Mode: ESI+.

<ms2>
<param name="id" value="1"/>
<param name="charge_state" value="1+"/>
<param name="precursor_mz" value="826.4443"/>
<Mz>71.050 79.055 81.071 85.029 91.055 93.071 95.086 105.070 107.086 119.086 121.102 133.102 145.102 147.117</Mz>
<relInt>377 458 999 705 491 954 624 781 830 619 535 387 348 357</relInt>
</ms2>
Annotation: Likely formula C38H64O18 ([M+NH4]+, ion C38H68NO18+). Likely class: Prenol lipids. CE 27.5.
Fragment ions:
  147.117 C11H15+
  145.102 C11H13+
  133.102 C10H13+
  121.102 C9H13+
  119.086 C9H11+
  107.086 C8H11+
  105.070 C8H9+
  95.086 C7H11+
  93.071 C7H9+
  91.055 C7H7+
  85.029 C4H5O2+
  81.071 C6H9+
  79.055 C6H7+
  71.050 C4H7O+

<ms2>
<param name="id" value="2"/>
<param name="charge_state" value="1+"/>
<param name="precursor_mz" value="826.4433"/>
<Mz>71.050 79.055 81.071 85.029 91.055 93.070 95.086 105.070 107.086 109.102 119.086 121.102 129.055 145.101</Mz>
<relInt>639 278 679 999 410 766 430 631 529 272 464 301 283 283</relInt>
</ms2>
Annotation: Likely formula C38H64O18 ([M+NH4]+, ion C38H68NO18+). Likely class: Prenol lipids. CE 27.5.
Fragment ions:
  145.101 C11H13+
  129.055 C6H9O3+
  121.102 C9H13+
  119.086 C9H11+
  109.102 C8H13+
  107.086 C8H11+
  105.070 C8H9+
  95.086 C7H11+
  93.070 C7H9+
  91.055 C7H7+
  85.029 C4H5O2+
  81.071 C6H9+
  79.055 C6H7+
  71.050 C4H7O+

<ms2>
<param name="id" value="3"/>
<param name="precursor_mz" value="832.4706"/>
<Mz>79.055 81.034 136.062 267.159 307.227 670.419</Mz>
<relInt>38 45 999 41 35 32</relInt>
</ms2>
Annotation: No confident match or formula. CE 27.5.

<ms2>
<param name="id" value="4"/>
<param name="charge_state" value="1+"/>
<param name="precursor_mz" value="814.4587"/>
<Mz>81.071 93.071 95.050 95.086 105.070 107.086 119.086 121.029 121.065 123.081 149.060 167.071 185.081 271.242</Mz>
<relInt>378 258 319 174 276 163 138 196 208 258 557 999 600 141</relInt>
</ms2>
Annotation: Likely formula C41H64O15 ([M+NH4]+, ion C41H68NO15+). CE 27.5.
Fragment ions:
  271.242 C20H31+
  185.081 C9H13O4+
  167.071 C9H11O3+
  149.060 C9H9O2+
  123.081 C8H11O+
  121.065 C8H9O+
  121.029 C7H5O2+
  119.086 C9H11+
  107.086 C8H11+
  105.070 C8H9+
  95.086 C7H11+
  95.050 C6H7O+
  93.071 C7H9+
  81.071 C6H9+

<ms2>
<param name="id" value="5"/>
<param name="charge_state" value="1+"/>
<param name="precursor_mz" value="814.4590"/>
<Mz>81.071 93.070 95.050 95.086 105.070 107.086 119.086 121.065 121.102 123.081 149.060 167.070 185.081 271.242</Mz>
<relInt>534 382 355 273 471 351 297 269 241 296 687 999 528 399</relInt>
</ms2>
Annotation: Likely formula C41H64O15 ([M+NH4]+, ion C41H68NO15+). CE 27.5.
Fragment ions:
  271.242 C20H31+
  185.081 C9H13O4+
  167.070 C9H11O3+
  149.060 C9H9O2+
  123.081 C8H11O+
  121.102 C9H13+
  121.065 C8H9O+
  119.086 C9H11+
  107.086 C8H11+
  105.070 C8H9+
  95.086 C7H11+
  95.050 C6H7O+
  93.070 C7H9+
  81.071 C6H9+

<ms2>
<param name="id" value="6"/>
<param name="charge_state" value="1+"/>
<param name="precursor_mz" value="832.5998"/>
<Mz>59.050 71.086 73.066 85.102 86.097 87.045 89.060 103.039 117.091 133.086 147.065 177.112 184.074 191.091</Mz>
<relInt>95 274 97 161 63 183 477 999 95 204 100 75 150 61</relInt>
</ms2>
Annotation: Likely formula C41H82O15 ([M+NH4]+, ion C41H86NO15+). CE 27.5.
Fragment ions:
  191.091 C8H15O5+
  184.074 C9H12O4+•
  177.112 C8H17O4+
  147.065 C6H11O4+
  133.086 C6H13O3+
  117.091 C6H13O2+
  103.039 C4H7O3+
  89.060 C4H9O2+
  87.045 C4H7O2+
  85.102 C6H13+
  73.066 C4H9O+
  71.086 C5H11+
  59.050 C3H7O+

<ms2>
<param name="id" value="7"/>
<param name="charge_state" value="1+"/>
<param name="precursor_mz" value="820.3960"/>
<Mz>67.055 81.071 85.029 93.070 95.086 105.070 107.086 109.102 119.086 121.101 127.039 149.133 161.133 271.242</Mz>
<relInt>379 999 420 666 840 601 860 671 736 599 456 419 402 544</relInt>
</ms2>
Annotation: Likely formula C38H58O18 ([M+NH4]+, ion C38H62NO18+). CE 27.5.
Fragment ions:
  271.242 C20H31+
  161.133 C12H17+
  149.133 C11H17+
  127.039 C6H7O3+
  121.101 C9H13+
  119.086 C9H11+
  109.102 C8H13+
  107.086 C8H11+
  105.070 C8H9+
  95.086 C7H11+
  93.070 C7H9+
  85.029 C4H5O2+
  81.071 C6H9+
  67.055 C5H7+
Chance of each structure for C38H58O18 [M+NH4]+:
  C=CC(C)(CCC=C(C)CCC=C(C)CCC=C(C)COC1OC(COC(=O)CC(=O)O)C(O)C(O)C1O)OC1OC(COC(=O)CC(=O)O)C(O)C(O)C1O (in silico) (11%)
  none of these (89%)

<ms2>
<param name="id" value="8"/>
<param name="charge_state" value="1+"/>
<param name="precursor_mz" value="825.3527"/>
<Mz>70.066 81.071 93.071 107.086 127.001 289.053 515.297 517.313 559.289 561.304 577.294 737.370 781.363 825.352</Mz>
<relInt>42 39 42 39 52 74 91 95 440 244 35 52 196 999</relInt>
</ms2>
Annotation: Likely formula C38H58O18 ([M+Na]+, ion C38H58NaO18+). Likely class: Prenol lipids. CE 27.5.
Fragment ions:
  825.352 C38H58NaO18+ (precursor)
  781.363 C37H58NaO16+
  561.304 C29H46NaO9+
  559.289 C29H44NaO9+
  517.313 C28H46NaO7+
  289.053 C9H14NaO9+
  127.001 C3H4NaO4+
  107.086 C8H11+
  93.071 C7H9+
  81.071 C6H9+
Chance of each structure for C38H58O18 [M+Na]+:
  C=CC(C)(CCC=C(C)CCC=C(C)CCC=C(C)COC1OC(COC(=O)CC(=O)O)C(O)C(O)C1O)OC1OC(COC(=O)CC(=O)O)C(O)C(O)C1O (in silico) (16%)
  none of these (84%)

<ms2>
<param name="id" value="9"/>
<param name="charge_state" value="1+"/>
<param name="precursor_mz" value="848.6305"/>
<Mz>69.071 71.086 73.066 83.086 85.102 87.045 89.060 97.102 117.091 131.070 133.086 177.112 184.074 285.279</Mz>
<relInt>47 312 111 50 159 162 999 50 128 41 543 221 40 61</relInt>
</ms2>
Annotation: Likely formula C42H86O15 ([M+NH4]+, ion C42H90NO15+). Likely class: Organooxygen compounds. CE 27.5.
Fragment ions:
  177.112 C8H17O4+
  133.086 C6H13O3+
  131.070 C6H11O3+
  117.091 C6H13O2+
  97.102 C7H13+
  89.060 C4H9O2+
  87.045 C4H7O2+
  85.102 C6H13+
  83.086 C6H11+
  73.066 C4H9O+
  71.086 C5H11+
  69.071 C5H9+
Chance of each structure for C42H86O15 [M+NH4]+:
  CCCCCCCCCCCCCCOCCOCCOCCOCCOCCOCCOCCOCCOCCOCCOCCOCCOCCOCCO (30%)
  none of these (70%)

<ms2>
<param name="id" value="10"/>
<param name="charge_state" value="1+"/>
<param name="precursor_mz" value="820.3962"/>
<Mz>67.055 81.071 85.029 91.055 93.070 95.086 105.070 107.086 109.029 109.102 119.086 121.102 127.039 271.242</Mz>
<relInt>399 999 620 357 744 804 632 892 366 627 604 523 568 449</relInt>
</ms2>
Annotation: The ion is C38H62NO18+. CE 27.5.
Fragment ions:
  271.242 C20H31+
  127.039 C6H7O3+
  121.102 C9H13+
  119.086 C9H11+
  109.102 C8H13+
  109.029 C6H5O2+
  107.086 C8H11+
  105.070 C8H9+
  95.086 C7H11+
  93.070 C7H9+
  91.055 C7H7+
  85.029 C4H5O2+
  81.071 C6H9+
  67.055 C5H7+

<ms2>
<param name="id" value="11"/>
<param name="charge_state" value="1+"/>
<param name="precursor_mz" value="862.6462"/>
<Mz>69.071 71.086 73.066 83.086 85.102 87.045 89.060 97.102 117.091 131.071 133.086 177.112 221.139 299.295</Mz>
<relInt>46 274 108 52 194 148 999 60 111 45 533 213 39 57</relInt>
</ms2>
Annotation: Likely formula C43H88O15 ([M+NH4]+, ion C43H92NO15+). Likely class: Organooxygen compounds. CE 27.5.
Fragment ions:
  299.295 C19H39O2+
  177.112 C8H17O4+
  133.086 C6H13O3+
  131.071 C6H11O3+
  117.091 C6H13O2+
  97.102 C7H13+
  89.060 C4H9O2+
  87.045 C4H7O2+
  85.102 C6H13+
  83.086 C6H11+
  73.066 C4H9O+
  71.086 C5H11+
  69.071 C5H9+
Chance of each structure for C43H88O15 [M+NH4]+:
  CCCCCCCCCCCCCCCOCCOCCOCCOCCOCCOCCOCCOCCOCCOCCOCCOCCOCCOCCO (30%)
  none of these (70%)

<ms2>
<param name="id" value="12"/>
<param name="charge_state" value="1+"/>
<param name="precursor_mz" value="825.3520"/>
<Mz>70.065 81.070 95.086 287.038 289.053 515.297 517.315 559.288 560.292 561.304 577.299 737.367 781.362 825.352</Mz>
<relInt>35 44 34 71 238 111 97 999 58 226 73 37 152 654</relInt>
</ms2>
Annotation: Likely formula C38H58O18 ([M+Na]+, ion C38H58NaO18+). Likely class: Prenol lipids. CE 27.5.
Fragment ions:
  825.352 C38H58NaO18+ (precursor)
  781.362 C37H58NaO16+
  577.299 C29H46NaO10+
  561.304 C29H46NaO9+
  559.288 C29H44NaO9+
  517.315 C28H46NaO7+
  289.053 C9H14NaO9+
  287.038 C9H12NaO9+
  81.070 C6H9+
Chance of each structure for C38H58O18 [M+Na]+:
  C=CC(C)(CCC=C(C)CCC=C(C)CCC=C(C)COC1OC(COC(=O)CC(=O)O)C(O)C(O)C1O)OC1OC(COC(=O)CC(=O)O)C(O)C(O)C1O (in silico) (16%)
  none of these (84%)

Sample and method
Organism listed for the study: Lycium chinense
Mass spectrometer: Q Exactive
Dataset: Reference metabolome of Lycium chinense, several tissues, redundant spectra removed
